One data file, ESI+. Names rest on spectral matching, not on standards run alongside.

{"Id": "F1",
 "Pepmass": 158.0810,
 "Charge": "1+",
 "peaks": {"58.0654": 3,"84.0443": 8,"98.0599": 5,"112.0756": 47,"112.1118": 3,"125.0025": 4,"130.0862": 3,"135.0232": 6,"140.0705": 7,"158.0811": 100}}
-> Composition C7H12NO3+; not identified further. tR 2.3 min.
Possible structures (probability): 2-(ethylamino)pentanedioic acid, CCNC(CCC(=O)O)C(=O)O as [M+H-H2O]+, p=10% | 1-ethyl-5-oxopyrrolidine-2-carboxylic acid, CCN1C(=O)CCC1C(=O)O as [M+H]+, p=6% | other, p=84%
Peak formulas, by exact mass: 158.0811 = precursor | 140.0705 = C7H10NO2+ | 130.0862 = C6H12NO2+ | 112.0756 = C6H10NO+ | 98.0599 = C5H8NO+ | 84.0443 = C4H6NO+ | 58.0654 = C3H8N+

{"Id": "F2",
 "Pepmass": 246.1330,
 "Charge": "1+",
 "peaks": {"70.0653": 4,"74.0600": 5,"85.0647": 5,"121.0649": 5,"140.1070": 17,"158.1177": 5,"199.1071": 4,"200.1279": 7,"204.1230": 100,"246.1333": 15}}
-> C11H20NO5+; most likely C11H19NO5 as [M+H]+. No structure assigned. tR 2.5 min.
Peak formulas, by exact mass: 246.1333 = precursor | 204.1230 = C9H18NO4+ | 200.1279 = C10H18NO3+ | 158.1177 = C8H16NO2+ | 140.1070 = C8H14NO+ | 121.0649 = C8H9O+ | 85.0647 = C5H9O+ | 74.0600 = C3H8NO+ | 70.0653 = C4H8N+

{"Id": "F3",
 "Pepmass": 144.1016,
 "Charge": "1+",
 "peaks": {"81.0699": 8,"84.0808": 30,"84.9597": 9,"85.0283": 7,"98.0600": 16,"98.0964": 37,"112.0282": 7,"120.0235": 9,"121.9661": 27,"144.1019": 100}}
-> Composition C7H14NO2+; not identified further. tR 1.0 min.
Peak formulas, by exact mass: 144.1019 = precursor | 98.0964 = C6H12N+ | 98.0600 = C5H8NO+ | 85.0283 = C4H5O2+ | 84.0808 = C5H10N+ | 81.0699 = C6H9+

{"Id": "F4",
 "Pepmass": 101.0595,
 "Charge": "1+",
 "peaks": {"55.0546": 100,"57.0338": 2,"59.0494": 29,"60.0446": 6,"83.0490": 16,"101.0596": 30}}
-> C5H9O2+; most likely C5H8O2 as [M+H]+. No structure assigned. tR 2.1 min.
Possible structures for C5H8O2 [M+H]+ (probability): 5-valerolactone, O=C1CCCCO1, p=41% | pent-2-enoic acid, CCC=CC(=O)O, p=9% | 4-ethyloxetan-2-one, CCC1CC(=O)O1, p=5% | other, p=45%
Peak formulas, by exact mass: 101.0596 = precursor | 83.0490 = C5H7O+ | 59.0494 = C3H7O+ | 55.0546 = C4H7+

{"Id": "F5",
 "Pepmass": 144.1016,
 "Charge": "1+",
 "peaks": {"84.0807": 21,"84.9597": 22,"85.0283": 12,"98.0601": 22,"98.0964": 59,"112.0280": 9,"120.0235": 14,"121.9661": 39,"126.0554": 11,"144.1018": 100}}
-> Composition C7H14NO2+; not identified further. tR 1.3 min.
Peak formulas, by exact mass: 144.1018 = precursor | 98.0964 = C6H12N+ | 98.0601 = C5H8NO+ | 85.0283 = C4H5O2+ | 84.0807 = C5H10N+

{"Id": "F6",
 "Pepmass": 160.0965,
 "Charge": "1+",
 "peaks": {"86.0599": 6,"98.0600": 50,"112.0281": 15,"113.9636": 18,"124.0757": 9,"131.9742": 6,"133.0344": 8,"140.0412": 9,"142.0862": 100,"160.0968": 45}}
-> C7H14NO3+; most likely C7H13NO3 as [M+H]+. No structure assigned. Likely class: Pyrrolidines. tR 1.8 min.
Possible structures for C7H13NO3 [M+H]+ (probability): 1-(2,3-dihydroxypropyl)pyrrolidin-2-one, O=C1CCCN1CC(O)CO (in silico), p=17% | other, p=83%
Peak formulas, by exact mass: 160.0968 = precursor | 142.0862 = C7H12NO2+ | 124.0757 = C7H10NO+ | 98.0600 = C5H8NO+ | 86.0599 = C4H8NO+

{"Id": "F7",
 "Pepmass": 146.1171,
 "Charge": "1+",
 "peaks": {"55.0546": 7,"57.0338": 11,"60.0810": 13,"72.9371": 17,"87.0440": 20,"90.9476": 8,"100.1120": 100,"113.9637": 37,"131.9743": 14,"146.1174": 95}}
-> Composition C7H16NO2+; not identified further. tR 0.8 min.
Peak formulas, by exact mass: 146.1174 = precursor | 100.1120 = C6H14N+ | 87.0440 = C4H7O2+ | 60.0810 = C3H10N+ | 57.0338 = C3H5O+ | 55.0546 = C4H7+

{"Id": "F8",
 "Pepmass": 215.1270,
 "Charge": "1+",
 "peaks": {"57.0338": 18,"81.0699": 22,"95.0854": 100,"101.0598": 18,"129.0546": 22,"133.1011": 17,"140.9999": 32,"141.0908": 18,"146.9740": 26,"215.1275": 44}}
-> C11H19O4+; most likely C11H18O4 as [M+H]+. No structure assigned. tR 0.9 min.
Peak formulas, by exact mass: 215.1275 = precursor | 141.0908 = C8H13O2+ | 133.1011 = C10H13+ | 129.0546 = C6H9O3+ | 101.0598 = C5H9O2+ | 95.0854 = C7H11+ | 81.0699 = C6H9+ | 57.0338 = C3H5O+

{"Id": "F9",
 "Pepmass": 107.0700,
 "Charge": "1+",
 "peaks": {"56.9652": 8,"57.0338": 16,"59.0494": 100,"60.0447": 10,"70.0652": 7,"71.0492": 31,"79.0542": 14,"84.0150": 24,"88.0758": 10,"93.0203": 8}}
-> C4H11O3+; most likely C4H10O3 as [M+H]+. No structure assigned. Likely class: Organooxygen compounds. tR 1.1 min.
Possible structures for C4H10O3 [M+H]+ (probability): 1-Deoxy-threitol, CC(O)C(O)CO, p=44% | 1,2,4-Butanetriol, OCCC(O)CO, p=7% | 2-(hydroxymethyl)propane-1,3-diol, OCC(CO)CO, p=3% | other, p=46%
Peak formulas, by exact mass: 71.0492 = C4H7O+ | 59.0494 = C3H7O+ | 57.0338 = C3H5O+

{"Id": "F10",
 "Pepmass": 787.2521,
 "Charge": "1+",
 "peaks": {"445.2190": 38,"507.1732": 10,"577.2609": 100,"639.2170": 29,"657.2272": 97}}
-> Not annotated. tR 2.6 min.

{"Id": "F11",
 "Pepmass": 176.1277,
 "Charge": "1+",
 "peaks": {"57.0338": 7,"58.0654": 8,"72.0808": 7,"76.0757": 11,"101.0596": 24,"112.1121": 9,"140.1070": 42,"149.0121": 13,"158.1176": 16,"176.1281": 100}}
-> C8H18NO3+; most likely C8H17NO3 as [M+H]+. No structure assigned. tR 1.4 min.
Possible structures for C8H17NO3 [M+H]+ (probability): 5-(2-hydroxypropylamino)pentanoic acid, CC(O)CNCCCCC(=O)O, p=28% | 5-(1-hydroxypropan-2-ylamino)pentanoic acid, CC(CO)NCCCCC(=O)O, p=9% | other, p=63%
Peak formulas, by exact mass: 176.1281 = precursor | 158.1176 = C8H16NO2+ | 140.1070 = C8H14NO+ | 112.1121 = C7H14N+ | 101.0596 = C5H9O2+ | 76.0757 = C3H10NO+ | 72.0808 = C4H10N+ | 58.0654 = C3H8N+ | 57.0338 = C3H5O+

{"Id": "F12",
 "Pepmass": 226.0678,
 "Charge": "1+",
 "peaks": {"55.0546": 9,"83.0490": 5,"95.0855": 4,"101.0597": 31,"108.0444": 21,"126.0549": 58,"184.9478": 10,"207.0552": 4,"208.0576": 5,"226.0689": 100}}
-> Composition C8H13NNaO5+; not identified further. This ion alone may not settle the call. tR 0.8 min.
Peak formulas, by exact mass: 226.0689 = precursor | 208.0576 = C8H11NNaO4+ | 126.0549 = C6H8NO2+ | 108.0444 = C6H6NO+ | 101.0597 = C5H9O2+ | 95.0855 = C7H11+ | 83.0490 = C5H7O+ | 55.0546 = C4H7+

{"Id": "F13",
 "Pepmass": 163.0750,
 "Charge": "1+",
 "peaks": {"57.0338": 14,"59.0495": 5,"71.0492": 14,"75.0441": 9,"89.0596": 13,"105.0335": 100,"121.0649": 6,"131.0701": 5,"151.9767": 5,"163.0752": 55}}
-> Composition C10H11O2+; not identified further. tR 0.8 min.
Possible structures for C10H10O2 [M+H]+ (probability): Benzoylacetone, CC(=O)CC(=O)c1ccccc1, p=35% | Allyl benzoate, C=CCOC(=O)c1ccccc1, p=15% | other, p=50%
Peak formulas, by exact mass: 163.0752 = precursor | 121.0649 = C8H9O+ | 105.0335 = C7H5O+ | 75.0441 = C3H7O2+ | 71.0492 = C4H7O+ | 59.0495 = C3H7O+ | 57.0338 = C3H5O+

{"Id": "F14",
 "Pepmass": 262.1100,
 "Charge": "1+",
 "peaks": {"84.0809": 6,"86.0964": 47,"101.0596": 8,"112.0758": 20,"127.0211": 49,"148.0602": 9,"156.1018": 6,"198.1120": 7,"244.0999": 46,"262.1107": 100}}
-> Composition C11H20NO4S+; not identified further. tR 1.8 min.
Peak formulas, by exact mass: 262.1107 = precursor | 244.0999 = C11H18NO3S+ | 198.1120 = C10H16NO3+ | 156.1018 = C8H14NO2+ | 148.0602 = C5H10NO4+ | 127.0211 = C6H7OS+ | 112.0758 = C6H10NO+ | 101.0596 = C5H9O2+ | 86.0964 = C5H12N+ | 84.0809 = C5H10N+

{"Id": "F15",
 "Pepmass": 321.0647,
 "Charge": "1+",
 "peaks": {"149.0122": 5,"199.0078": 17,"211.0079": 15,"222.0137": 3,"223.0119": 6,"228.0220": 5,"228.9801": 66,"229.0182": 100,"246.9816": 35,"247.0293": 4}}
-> Unknown. tR 0.9 min.

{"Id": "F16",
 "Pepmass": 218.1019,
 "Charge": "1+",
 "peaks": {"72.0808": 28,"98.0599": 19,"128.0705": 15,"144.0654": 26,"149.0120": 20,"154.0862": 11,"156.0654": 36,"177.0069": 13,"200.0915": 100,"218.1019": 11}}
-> C9H16NO5+; most likely C9H15NO5 as [M+H]+. No structure assigned. tR 2.1 min.
Peak formulas, by exact mass: 218.1019 = precursor | 200.0915 = C9H14NO4+ | 156.0654 = C7H10NO3+ | 154.0862 = C8H12NO2+ | 144.0654 = C6H10NO3+ | 128.0705 = C6H10NO2+ | 98.0599 = C5H8NO+ | 72.0808 = C4H10N+

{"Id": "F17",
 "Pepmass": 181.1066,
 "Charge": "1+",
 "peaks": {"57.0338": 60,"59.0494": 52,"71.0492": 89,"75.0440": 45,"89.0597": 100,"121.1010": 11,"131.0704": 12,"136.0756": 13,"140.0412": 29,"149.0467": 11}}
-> C7H17O5+; most likely C7H16O5 as [M+H]+. No structure assigned. tR 0.9 min.
Possible structures for C7H16O5 [M+H]+ (probability): 3-(2-hydroxy-3-methoxypropoxy)propane-1,2-diol, COCC(O)COCC(O)CO, p=16% | 3-[(2S)-3-hydroxy-2-methoxypropoxy]propane-1,2-diol, COC(CO)COCC(O)CO, p=12% | COCC(CO)OC(CO)CO (in silico), p=5% | 2-(2-hydroxy-3-methoxypropoxy)propane-1,3-diol, COCC(O)COC(CO)CO, p=4% | other, p=63%
Peak formulas, by exact mass: 131.0704 = C6H11O3+ | 89.0597 = C4H9O2+ | 75.0440 = C3H7O2+ | 71.0492 = C4H7O+ | 59.0494 = C3H7O+ | 57.0338 = C3H5O+

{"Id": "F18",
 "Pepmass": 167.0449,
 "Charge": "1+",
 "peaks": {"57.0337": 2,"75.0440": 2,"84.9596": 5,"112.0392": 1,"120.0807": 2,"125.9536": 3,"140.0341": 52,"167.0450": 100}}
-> C7H7N2O3+; most likely C7H6N2O3 as [M+H]+. No structure assigned. tR 2.4 min.
Possible structures for C7H6N2O3 [M+H]+ (probability): 6-carbamoylpyridine-2-carboxylic acid, NC(=O)c1cccc(C(=O)O)n1, p=12% | 2-carbamoylpyridine-4-carboxylic acid, NC(=O)c1cc(C(=O)O)ccn1, p=8% | other, p=80%
Peak formulas, by exact mass: 167.0450 = precursor | 140.0341 = C6H6NO3+

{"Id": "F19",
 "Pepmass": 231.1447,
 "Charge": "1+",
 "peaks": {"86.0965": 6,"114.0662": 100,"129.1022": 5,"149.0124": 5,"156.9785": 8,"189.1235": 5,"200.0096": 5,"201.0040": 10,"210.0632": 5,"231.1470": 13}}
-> C9H19N4O3+; most likely C9H18N4O3 as [M+H]+. No structure assigned. Likely class: Carboxylic acids and derivatives. tR 2.2 min.
Possible structures for C9H18N4O3 [M+H]+ (probability): CC(C)C(NC(=O)CN(C)C(=N)N)C(=O)O, p=36% | CC(NC(=N)N)C(=O)NC(C(=O)O)C(C)C (in silico), p=10% | other, p=54%
Peak formulas, by exact mass: 231.1470 = precursor | 189.1235 = C8H17N2O3+ | 129.1022 = C6H13N2O+ | 114.0662 = C4H8N3O+ | 86.0965 = C5H12N+

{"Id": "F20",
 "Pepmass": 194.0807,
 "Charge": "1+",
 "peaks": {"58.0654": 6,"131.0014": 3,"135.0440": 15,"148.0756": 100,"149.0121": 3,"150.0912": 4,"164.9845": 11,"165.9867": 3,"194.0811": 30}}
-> Composition C10H12NO3+; not identified further. tR 1.8 min.
Peak formulas, by exact mass: 194.0811 = precursor | 150.0912 = C9H12NO+ | 148.0756 = C9H10NO+ | 135.0440 = C8H7O2+ | 58.0654 = C3H8N+

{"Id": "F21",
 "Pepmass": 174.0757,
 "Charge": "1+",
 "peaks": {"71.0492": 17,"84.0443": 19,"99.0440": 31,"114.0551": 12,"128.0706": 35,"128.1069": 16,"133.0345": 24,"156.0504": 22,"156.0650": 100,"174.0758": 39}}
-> Composition C7H12NO4+; not identified further. tR 0.8 min.
Peak formulas, by exact mass: 174.0758 = precursor | 156.0650 = C7H10NO3+ | 128.0706 = C6H10NO2+ | 114.0551 = C5H8NO2+ | 99.0440 = C5H7O2+ | 84.0443 = C4H6NO+ | 71.0492 = C4H7O+

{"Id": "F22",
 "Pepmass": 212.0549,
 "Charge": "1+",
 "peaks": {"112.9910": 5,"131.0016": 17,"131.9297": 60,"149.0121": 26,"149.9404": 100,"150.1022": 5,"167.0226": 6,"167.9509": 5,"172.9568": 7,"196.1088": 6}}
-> No confident match or formula. tR 2.1 min.

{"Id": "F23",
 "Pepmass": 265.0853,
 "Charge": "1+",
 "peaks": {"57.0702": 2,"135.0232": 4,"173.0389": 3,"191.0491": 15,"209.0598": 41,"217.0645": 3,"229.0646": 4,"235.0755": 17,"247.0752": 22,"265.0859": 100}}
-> Level 4: C17H13O3+. tR 1.1 min.
Peak formulas, by exact mass: 265.0859 = precursor | 247.0752 = C17H11O2+ | 235.0755 = C16H11O2+ | 229.0646 = C17H9O+ | 217.0645 = C16H9O+ | 209.0598 = C14H9O2+

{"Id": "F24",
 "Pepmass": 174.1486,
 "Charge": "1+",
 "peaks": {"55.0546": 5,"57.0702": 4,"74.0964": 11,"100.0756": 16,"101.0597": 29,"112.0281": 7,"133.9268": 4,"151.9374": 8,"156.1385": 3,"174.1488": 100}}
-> C9H20NO2+; most likely C9H19NO2 as [M+H]+. No structure assigned. tR 2.3 min.
Peak formulas, by exact mass: 174.1488 = precursor | 156.1385 = C9H18NO+ | 101.0597 = C5H9O2+ | 100.0756 = C5H10NO+ | 74.0964 = C4H12N+ | 57.0702 = C4H9+ | 55.0546 = C4H7+

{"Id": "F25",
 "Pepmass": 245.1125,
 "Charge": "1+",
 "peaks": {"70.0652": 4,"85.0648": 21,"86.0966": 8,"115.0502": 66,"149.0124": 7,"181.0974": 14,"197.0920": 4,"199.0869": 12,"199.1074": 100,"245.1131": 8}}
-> C10H17N2O5+; most likely C10H16N2O5 as [M+H]+. No structure assigned. tR 2.6 min.
Peak formulas, by exact mass: 245.1131 = precursor | 199.1074 = C9H15N2O3+ | 197.0920 = C9H13N2O3+ | 181.0974 = C9H13N2O2+ | 115.0502 = C4H7N2O2+ | 86.0966 = C5H12N+ | 85.0648 = C5H9O+

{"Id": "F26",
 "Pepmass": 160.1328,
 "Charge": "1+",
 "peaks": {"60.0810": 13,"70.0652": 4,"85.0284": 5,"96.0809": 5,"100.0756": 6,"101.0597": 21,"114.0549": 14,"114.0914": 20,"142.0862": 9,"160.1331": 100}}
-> Composition C8H18NO2+; not identified further. tR 0.7 min.
Peak formulas, by exact mass: 160.1331 = precursor | 114.0914 = C6H12NO+ | 101.0597 = C5H9O2+ | 100.0756 = C5H10NO+ | 96.0809 = C6H10N+ | 85.0284 = C4H5O2+ | 70.0652 = C4H8N+ | 60.0810 = C3H10N+

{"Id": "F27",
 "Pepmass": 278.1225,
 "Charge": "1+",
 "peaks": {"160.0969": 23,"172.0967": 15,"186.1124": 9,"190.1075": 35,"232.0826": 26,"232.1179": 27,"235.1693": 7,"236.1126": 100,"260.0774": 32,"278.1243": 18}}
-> C11H20NO7+; most likely C11H19NO7 as [M+H]+. No structure assigned. tR 2.2 min.
Peak formulas, by exact mass: 278.1243 = precursor | 236.1126 = C9H18NO6+ | 232.1179 = C10H18NO5+ | 190.1075 = C8H16NO4+ | 186.1124 = C9H16NO3+ | 172.0967 = C8H14NO3+ | 160.0969 = C7H14NO3+

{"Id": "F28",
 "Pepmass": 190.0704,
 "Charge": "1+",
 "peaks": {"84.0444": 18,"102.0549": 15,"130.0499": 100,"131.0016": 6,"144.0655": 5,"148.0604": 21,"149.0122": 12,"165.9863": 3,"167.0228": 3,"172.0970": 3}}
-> [M+H]+, C7H11NO5, CC(=O)NC(CCC(=O)O)C(=O)O, N-acetyl-dl-glutamic acid [level 2]. tR 1.0 min.
Peak formulas, by exact mass: 148.0604 = C5H10NO4+ | 144.0655 = C6H10NO3+ | 130.0499 = C5H8NO3+ | 102.0549 = C4H8NO2+ | 84.0444 = C4H6NO+

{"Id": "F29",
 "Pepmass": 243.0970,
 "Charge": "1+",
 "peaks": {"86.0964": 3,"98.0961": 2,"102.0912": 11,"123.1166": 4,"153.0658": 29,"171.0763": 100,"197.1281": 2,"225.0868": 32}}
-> Composition C10H15N2O5+; not identified further. tR 2.5 min.
Peak formulas, by exact mass: 225.0868 = C10H13N2O4+ | 171.0763 = C7H11N2O3+ | 153.0658 = C7H9N2O2+ | 123.1166 = C9H15+ | 102.0912 = C5H12NO+

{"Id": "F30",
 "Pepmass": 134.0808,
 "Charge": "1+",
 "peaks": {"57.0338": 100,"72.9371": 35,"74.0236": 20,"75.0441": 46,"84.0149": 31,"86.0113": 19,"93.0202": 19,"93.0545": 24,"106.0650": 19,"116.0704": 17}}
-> Composition C5H12NO3+; not identified further. tR 0.9 min.
Peak formulas, by exact mass: 116.0704 = C5H10NO2+ | 93.0545 = C3H9O3+ | 75.0441 = C3H7O2+ | 74.0236 = C2H4NO2+ | 57.0338 = C3H5O+

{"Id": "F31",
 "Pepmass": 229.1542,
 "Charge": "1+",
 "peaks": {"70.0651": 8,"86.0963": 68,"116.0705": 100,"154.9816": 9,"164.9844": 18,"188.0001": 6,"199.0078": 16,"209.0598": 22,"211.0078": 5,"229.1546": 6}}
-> C11H21N2O3+; most likely C11H20N2O3 as [M+H]+. No structure assigned. tR 2.5 min.
Possible structures for C11H20N2O3 [M+H]+ (probability): Leucylproline, CC(C)CC(N)C(=O)N1CCCC1C(=O)O, p=18% | H-Ile-Pro-OH, CCC(C)C(N)C(=O)N1CCCC1C(=O)O, p=12% | other, p=70%
Peak formulas, by exact mass: 229.1546 = precursor | 116.0705 = C5H10NO2+ | 86.0963 = C5H12N+ | 70.0651 = C4H8N+

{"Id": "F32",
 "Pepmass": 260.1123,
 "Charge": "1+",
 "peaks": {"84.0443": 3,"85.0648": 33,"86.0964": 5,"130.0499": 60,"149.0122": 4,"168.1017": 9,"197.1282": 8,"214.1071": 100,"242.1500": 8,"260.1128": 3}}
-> C11H18NO6+; most likely C11H17NO6 as [M+H]+. No structure assigned. tR 2.3 min.
Peak formulas, by exact mass: 260.1128 = precursor | 214.1071 = C10H16NO4+ | 168.1017 = C9H14NO2+ | 130.0499 = C5H8NO3+ | 86.0964 = C5H12N+ | 85.0648 = C5H9O+

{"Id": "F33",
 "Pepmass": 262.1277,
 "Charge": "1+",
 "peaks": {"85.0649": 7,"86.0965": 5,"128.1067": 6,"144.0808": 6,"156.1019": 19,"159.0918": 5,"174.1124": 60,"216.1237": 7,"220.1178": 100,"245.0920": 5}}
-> C11H20NO6+; most likely C11H19NO6 as [M+H]+. No structure assigned. tR 2.7 min.
Peak formulas, by exact mass: 220.1178 = C9H18NO5+ | 216.1237 = C10H18NO4+ | 174.1124 = C8H16NO3+ | 156.1019 = C8H14NO2+ | 144.0808 = C10H10N+ | 128.1067 = C7H14NO+ | 86.0965 = C5H12N+ | 85.0649 = C5H9O+

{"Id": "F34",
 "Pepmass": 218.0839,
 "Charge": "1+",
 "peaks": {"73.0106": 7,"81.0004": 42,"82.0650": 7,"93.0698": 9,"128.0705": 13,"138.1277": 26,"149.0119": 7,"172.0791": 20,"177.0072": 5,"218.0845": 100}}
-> C9H16NO3S+; most likely C9H15NO3S as [M+H]+. No structure assigned. tR 1.0 min.
Peak formulas, by exact mass: 218.0845 = precursor | 172.0791 = C8H14NOS+ | 138.1277 = C9H16N+ | 128.0705 = C6H10NO2+ | 93.0698 = C7H9+ | 82.0650 = C5H8N+ | 81.0004 = CH5O2S+ | 73.0106 = C3H5S+

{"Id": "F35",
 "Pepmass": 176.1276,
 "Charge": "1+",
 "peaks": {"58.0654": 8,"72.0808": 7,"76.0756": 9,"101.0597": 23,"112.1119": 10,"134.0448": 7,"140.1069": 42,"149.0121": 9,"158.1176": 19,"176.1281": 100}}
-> C8H18NO3+; most likely C8H17NO3 as [M+H]+. No structure assigned. tR 1.0 min.
Possible structures for C8H17NO3 [M+H]+ (probability): 5-(2-hydroxypropylamino)pentanoic acid, CC(O)CNCCCCC(=O)O, p=61% | other, p=39%
Peak formulas, by exact mass: 176.1281 = precursor | 158.1176 = C8H16NO2+ | 140.1069 = C8H14NO+ | 112.1119 = C7H14N+ | 101.0597 = C5H9O2+ | 76.0756 = C3H10NO+ | 72.0808 = C4H10N+ | 58.0654 = C3H8N+

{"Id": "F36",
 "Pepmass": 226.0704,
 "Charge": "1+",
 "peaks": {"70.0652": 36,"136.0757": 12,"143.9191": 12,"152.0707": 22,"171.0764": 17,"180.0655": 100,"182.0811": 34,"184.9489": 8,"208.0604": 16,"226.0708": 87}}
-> C10H12NO5+; most likely C10H11NO5 as [M+H]+. No structure assigned. tR 2.5 min.
Peak formulas, by exact mass: 226.0708 = precursor | 208.0604 = C10H10NO4+ | 182.0811 = C9H12NO3+ | 180.0655 = C9H10NO3+ | 152.0707 = C8H10NO2+ | 136.0757 = C8H10NO+ | 70.0652 = C4H8N+

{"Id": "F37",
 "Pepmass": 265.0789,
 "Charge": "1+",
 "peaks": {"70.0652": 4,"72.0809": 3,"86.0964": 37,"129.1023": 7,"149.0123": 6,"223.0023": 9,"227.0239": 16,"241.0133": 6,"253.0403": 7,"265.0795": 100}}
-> Composition C10H14N2NaO5+; not identified further. This ion alone may not settle the call. tR 2.5 min.
Peak formulas, by exact mass: 265.0795 = precursor | 129.1023 = C6H13N2O+ | 86.0964 = C5H12N+ | 72.0809 = C4H10N+ | 70.0652 = C4H8N+

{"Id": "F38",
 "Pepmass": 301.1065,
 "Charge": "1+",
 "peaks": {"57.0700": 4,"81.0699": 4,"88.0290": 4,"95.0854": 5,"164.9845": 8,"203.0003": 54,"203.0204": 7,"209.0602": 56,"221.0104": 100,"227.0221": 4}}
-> Not annotated. tR 0.9 min.

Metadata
Source: Pan troglodytes
Acquired on: Q Exactive
Preparation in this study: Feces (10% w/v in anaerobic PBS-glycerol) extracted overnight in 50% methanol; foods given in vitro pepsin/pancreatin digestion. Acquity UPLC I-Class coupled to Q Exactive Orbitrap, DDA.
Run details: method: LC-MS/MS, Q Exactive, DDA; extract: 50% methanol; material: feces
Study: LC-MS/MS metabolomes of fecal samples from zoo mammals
Keywords: Feces
Repository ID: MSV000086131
